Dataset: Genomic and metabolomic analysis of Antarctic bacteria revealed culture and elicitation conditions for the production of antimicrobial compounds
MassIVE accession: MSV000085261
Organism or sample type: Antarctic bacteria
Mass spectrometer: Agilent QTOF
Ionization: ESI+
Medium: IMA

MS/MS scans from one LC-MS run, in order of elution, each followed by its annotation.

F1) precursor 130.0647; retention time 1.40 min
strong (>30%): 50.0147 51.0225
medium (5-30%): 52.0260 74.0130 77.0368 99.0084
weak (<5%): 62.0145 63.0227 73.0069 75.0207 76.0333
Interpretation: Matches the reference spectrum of Quinoline. Formula C9H7N, ion [M+H]+, structure c1ccc2ncccc2c1.
Peaks: 51.0225 C4H3+ (loss of C5H5N); 63.0227 C5H3+ (loss of C4H5N); 77.0368 C6H5+ phenyl

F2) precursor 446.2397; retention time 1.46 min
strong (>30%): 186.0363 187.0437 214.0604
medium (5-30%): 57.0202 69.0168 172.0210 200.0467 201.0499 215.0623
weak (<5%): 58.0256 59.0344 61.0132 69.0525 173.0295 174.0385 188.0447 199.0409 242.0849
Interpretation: Unassigned.

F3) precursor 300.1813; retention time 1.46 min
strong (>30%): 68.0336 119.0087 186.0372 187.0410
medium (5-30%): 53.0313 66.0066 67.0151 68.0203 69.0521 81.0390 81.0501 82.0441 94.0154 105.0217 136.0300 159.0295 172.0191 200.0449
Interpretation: Unassigned.

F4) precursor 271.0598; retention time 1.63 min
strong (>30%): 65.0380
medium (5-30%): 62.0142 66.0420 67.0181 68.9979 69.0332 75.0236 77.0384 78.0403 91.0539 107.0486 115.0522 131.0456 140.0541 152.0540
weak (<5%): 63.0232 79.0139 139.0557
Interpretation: The ion is C15H11O5+. Confidence 1.00.
Peaks: 63.0232 C5H3+; 65.0380 C5H5+; 67.0181 C4H3O+; 68.9979 C3HO2+; 69.0332 C4H5O+; 77.0384 C6H5+; 91.0539 C7H7+; 107.0486 C7H7O+; 115.0522 C9H7+

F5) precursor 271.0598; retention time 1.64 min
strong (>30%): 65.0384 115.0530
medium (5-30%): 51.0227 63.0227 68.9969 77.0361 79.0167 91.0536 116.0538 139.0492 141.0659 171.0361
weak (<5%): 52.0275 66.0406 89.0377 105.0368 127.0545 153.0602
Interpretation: The ion is C15H11O5+. Confidence 1.00.
Peaks: 51.0227 C4H3+; 63.0227 C5H3+; 65.0384 C5H5+; 68.9969 C3HO2+; 79.0167 C5H3O+; 89.0377 C7H5+; 91.0536 C7H7+; 115.0530 C9H7+

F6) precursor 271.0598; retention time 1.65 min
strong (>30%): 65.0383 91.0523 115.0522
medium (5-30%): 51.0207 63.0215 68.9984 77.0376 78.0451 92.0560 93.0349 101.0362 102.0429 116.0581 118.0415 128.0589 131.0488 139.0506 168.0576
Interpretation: The ion is C15H11O5+. Confidence 1.00.
Peaks: 63.0215 C5H3+; 65.0383 C5H5+; 68.9984 C3HO2+; 77.0376 C6H5+; 91.0523 C7H7+; 115.0522 C9H7+; 131.0488 C9H7O+

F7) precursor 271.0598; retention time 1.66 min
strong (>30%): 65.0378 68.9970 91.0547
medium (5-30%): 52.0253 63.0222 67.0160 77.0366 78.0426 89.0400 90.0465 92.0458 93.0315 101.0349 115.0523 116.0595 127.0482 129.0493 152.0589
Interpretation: The ion is C15H11O5+. Confidence 1.00.
Peaks: 63.0222 C5H3+; 65.0378 C5H5+; 67.0160 C4H3O+; 68.9970 C3HO2+; 91.0547 C7H7+; 115.0523 C9H7+

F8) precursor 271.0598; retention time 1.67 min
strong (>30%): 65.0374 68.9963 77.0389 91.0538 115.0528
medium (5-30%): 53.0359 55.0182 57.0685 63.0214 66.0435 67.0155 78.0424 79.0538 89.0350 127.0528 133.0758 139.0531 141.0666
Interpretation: The ion is C15H11O5+. Confidence 1.00.
Peaks: 55.0182 C3H3O+; 63.0214 C5H3+; 65.0374 C5H5+; 68.9963 C3HO2+; 77.0389 C6H5+; 91.0538 C7H7+; 115.0528 C9H7+; 127.0528 C10H7+; 139.0531 C11H7+

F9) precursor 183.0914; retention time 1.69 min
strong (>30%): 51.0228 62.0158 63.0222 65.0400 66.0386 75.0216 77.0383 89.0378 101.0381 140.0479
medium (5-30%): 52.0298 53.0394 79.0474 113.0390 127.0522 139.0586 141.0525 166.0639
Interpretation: C12H11N2+; most likely C12H10N2 as [M+H]+. No structure assigned. Confidence 0.94.
Peaks: 51.0228 C4H3+; 53.0394 C4H5+; 63.0222 C5H3+; 65.0400 C5H5+; 77.0383 C6H5+; 89.0378 C7H5+ (loss of C5H6N2); 101.0381 C8H5+ (loss of C4H6N2); 113.0390 C9H5+ (loss of C3H6N2); 127.0522 C10H7+ (loss of C2H4N2); 140.0479 C10H6N+ (loss of C2H5N); 166.0639 C12H8N+ (loss of NH3)
Candidates for C12H10N2 [M+H]+, with the chance of each: 0.20 5,10-dihydrophenazine, c1ccc2c(c1)Nc1ccccc1N2; 0.05 9H-carbazol-3-amine, Nc1ccc2[nH]c3ccccc3c2c1; 0.75 something else

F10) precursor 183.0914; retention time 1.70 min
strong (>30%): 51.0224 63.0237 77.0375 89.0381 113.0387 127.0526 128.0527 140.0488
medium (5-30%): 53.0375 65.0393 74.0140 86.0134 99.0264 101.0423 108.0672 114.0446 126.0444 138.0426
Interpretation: C12H11N2+; most likely C12H10N2 as [M+H]+. No structure assigned. Confidence 0.96.
Peaks: 51.0224 C4H3+; 53.0375 C4H5+; 63.0237 C5H3+; 65.0393 C5H5+; 77.0375 C6H5+; 89.0381 C7H5+ (loss of C5H6N2); 113.0387 C9H5+ (loss of C3H6N2); 127.0526 C10H7+ (loss of C2H4N2); 140.0488 C10H6N+ (loss of C2H5N)
Candidates for C12H10N2 [M+H]+, with the chance of each: 0.07 5,10-dihydrophenazine, c1ccc2c(c1)Nc1ccccc1N2; 0.05 9H-carbazol-3-amine, Nc1ccc2[nH]c3ccccc3c2c1; 0.88 something else

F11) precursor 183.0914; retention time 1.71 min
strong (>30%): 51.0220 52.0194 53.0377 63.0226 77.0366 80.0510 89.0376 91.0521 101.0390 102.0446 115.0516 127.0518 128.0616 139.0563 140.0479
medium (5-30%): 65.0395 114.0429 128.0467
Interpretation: C12H11N2+; most likely C12H10N2 as [M+H]+. No structure assigned. Confidence 0.95.
Peaks: 51.0220 C4H3+; 52.0194 C3H2N+; 53.0377 C4H5+; 63.0226 C5H3+; 65.0395 C5H5+; 89.0376 C7H5+ (loss of C5H6N2); 101.0390 C8H5+ (loss of C4H6N2); 140.0479 C10H6N+ (loss of C2H5N)

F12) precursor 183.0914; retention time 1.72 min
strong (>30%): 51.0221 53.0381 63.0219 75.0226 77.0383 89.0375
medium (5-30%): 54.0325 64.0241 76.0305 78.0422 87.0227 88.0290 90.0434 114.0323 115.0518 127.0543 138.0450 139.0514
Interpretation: C12H11N2+; most likely C12H10N2 as [M+H]+. No structure assigned. Confidence 0.95.
Peaks: 51.0221 C4H3+; 53.0381 C4H5+; 54.0325 C3H4N+; 63.0219 C5H3+; 77.0383 C6H5+; 89.0375 C7H5+ (loss of C5H6N2); 127.0543 C10H7+ (loss of C2H4N2)
Candidates for C12H10N2 [M+H]+, with the chance of each: 0.07 5,10-dihydrophenazine, c1ccc2c(c1)Nc1ccccc1N2; 0.05 9H-carbazol-3-amine, Nc1ccc2[nH]c3ccccc3c2c1; 0.88 something else

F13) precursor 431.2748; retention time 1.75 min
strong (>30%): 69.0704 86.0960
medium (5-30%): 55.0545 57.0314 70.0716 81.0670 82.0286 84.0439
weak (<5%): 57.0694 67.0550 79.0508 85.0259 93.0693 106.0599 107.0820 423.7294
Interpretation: C21H39N2O7+; most likely C21H38N2O7 as [M+H]+. No structure assigned. Confidence 0.95.
Peaks: 55.0545 C4H7+; 57.0694 C4H9+; 67.0550 C5H7+; 69.0704 C5H9+; 82.0286 C4H4NO+; 84.0439 C4H6NO+; 86.0960 C5H12N+; 107.0820 C3H11N2O2+
Candidates for C21H38N2O7 [M+H]+, with the chance of each: 0.09 CCCCCCCC(O)CC(=O)NC(CC(C)C)C(=O)NC(CCC(=O)O)C(=O)O (in silico); 0.04 CCCCCCCC(O)CC(=O)CC(C)CC(N)C(=O)NC(CCC(=O)O)C(=O)O; 0.87 something else

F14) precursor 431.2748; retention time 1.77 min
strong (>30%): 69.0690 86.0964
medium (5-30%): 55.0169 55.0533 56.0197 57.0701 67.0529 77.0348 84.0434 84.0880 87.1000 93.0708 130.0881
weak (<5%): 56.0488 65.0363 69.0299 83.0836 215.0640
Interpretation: C21H39N2O7+; most likely C21H38N2O7 as [M+H]+. No structure assigned. Confidence 0.93.
Peaks: 55.0169 C3H3O+; 55.0533 C4H7+; 56.0488 C3H6N+; 57.0701 C4H9+; 67.0529 C5H7+; 69.0690 C5H9+; 84.0434 C4H6NO+; 86.0964 C5H12N+; 93.0708 C7H9+
Candidates for C21H38N2O7 [M+H]+, with the chance of each: 0.09 CCCCCCCC(O)CC(=O)NC(CC(C)C)C(=O)NC(CCC(=O)O)C(=O)O (in silico); 0.04 CCCCCCCC(O)CC(=O)CC(C)CC(N)C(=O)NC(CCC(=O)O)C(=O)O; 0.87 something else

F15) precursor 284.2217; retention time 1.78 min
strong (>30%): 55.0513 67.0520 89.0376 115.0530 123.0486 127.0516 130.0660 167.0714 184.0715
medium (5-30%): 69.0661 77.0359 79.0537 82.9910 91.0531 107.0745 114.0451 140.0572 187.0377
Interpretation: No annotation.

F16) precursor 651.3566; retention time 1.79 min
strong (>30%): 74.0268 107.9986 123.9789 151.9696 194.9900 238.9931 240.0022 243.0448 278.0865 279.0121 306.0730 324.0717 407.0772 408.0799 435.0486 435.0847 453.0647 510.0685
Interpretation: No confident match or formula.

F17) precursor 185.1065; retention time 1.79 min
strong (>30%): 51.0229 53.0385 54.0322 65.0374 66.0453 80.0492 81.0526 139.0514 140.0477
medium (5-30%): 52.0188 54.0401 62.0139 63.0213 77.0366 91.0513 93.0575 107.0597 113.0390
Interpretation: C12H13N2+; most likely C12H12N2 as [M+H]+. No structure assigned. Confidence 0.98.
Peaks: 51.0229 C4H3+; 52.0188 C3H2N+; 53.0385 C4H5+; 54.0322 C3H4N+; 63.0213 C5H3+; 65.0374 C5H5+; 80.0492 C5H6N+; 107.0597 C6H7N2+ (loss of C6H6); 113.0390 C9H5+ (loss of C3H8N2); 140.0477 C10H6N+ (loss of C2H7N)

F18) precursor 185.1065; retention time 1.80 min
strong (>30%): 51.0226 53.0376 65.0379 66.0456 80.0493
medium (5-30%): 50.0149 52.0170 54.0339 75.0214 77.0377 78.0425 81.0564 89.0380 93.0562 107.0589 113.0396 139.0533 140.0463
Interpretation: C12H13N2+; most likely C12H12N2 as [M+H]+. No structure assigned. Confidence 0.97.
Peaks: 51.0226 C4H3+; 52.0170 C3H2N+; 53.0376 C4H5+; 54.0339 C3H4N+; 65.0379 C5H5+; 77.0377 C6H5+; 80.0493 C5H6N+; 89.0380 C7H5+ (loss of C5H8N2); 107.0589 C6H7N2+ (loss of C6H6); 113.0396 C9H5+ (loss of C3H8N2); 139.0533 C11H7+ (loss of CH6N2)

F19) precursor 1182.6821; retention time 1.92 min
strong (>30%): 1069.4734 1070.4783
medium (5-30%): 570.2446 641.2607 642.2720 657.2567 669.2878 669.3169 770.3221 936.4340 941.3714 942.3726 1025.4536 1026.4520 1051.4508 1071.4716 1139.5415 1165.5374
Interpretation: Not annotated.

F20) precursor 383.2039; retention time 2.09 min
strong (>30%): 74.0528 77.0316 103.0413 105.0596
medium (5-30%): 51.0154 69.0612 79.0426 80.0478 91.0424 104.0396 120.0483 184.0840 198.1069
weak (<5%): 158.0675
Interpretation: Unassigned.

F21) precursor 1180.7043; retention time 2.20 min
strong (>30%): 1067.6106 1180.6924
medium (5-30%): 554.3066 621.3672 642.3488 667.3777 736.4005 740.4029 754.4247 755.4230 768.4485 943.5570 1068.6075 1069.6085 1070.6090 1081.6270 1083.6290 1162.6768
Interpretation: No confident match or formula.

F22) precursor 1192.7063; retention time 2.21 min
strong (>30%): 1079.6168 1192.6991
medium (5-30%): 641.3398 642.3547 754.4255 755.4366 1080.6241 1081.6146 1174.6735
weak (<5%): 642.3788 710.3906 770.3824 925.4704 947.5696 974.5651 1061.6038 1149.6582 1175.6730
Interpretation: No annotation.

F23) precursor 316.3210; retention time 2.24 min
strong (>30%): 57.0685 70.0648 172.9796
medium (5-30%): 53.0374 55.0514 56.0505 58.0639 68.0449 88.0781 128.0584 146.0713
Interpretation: The ion is C19H42NO2+. Confidence 0.97.
Peaks: 53.0374 C4H5+; 57.0685 C4H9+

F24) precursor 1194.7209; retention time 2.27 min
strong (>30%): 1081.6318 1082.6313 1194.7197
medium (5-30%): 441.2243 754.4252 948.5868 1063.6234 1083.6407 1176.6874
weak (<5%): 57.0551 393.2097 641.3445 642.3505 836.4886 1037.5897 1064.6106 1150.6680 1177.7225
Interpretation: No confident match or formula.

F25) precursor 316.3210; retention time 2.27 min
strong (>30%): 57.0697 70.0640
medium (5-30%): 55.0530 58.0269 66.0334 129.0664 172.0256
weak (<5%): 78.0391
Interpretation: The ion is C19H42NO2+. Confidence 0.98.
Peaks: 55.0530 C4H7+; 57.0697 C4H9+

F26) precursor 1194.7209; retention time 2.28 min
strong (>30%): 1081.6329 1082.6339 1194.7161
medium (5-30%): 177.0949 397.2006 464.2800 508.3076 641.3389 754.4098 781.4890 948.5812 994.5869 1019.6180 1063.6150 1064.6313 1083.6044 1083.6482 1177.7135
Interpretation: No confident match or formula.

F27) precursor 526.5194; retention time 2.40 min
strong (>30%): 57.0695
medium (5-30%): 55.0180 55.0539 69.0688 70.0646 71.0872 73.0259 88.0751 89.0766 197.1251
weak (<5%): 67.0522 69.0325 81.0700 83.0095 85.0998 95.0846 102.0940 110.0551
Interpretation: The ion is C33H68NO3+. Confidence 0.96.
Peaks: 55.0180 C3H3O+; 55.0539 C4H7+; 57.0695 C4H9+; 69.0325 C4H5O+; 69.0688 C5H9+; 81.0700 C6H9+; 85.0998 C6H13+; 95.0846 C7H11+

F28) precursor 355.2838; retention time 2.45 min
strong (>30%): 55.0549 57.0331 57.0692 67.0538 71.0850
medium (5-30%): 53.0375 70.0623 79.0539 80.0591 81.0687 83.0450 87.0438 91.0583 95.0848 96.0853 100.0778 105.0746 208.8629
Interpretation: The ion is C21H39O4+. Confidence 1.00.
Peaks: 53.0375 C4H5+; 55.0549 C4H7+; 57.0331 C3H5O+; 57.0692 C4H9+; 67.0538 C5H7+; 71.0850 C5H11+; 79.0539 C6H7+; 81.0687 C6H9+; 87.0438 C4H7O2+; 95.0848 C7H11+

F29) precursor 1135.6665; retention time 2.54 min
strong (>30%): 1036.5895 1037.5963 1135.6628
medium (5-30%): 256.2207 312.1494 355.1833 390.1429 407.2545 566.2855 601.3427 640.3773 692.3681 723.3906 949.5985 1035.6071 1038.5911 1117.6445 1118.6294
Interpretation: Not annotated.
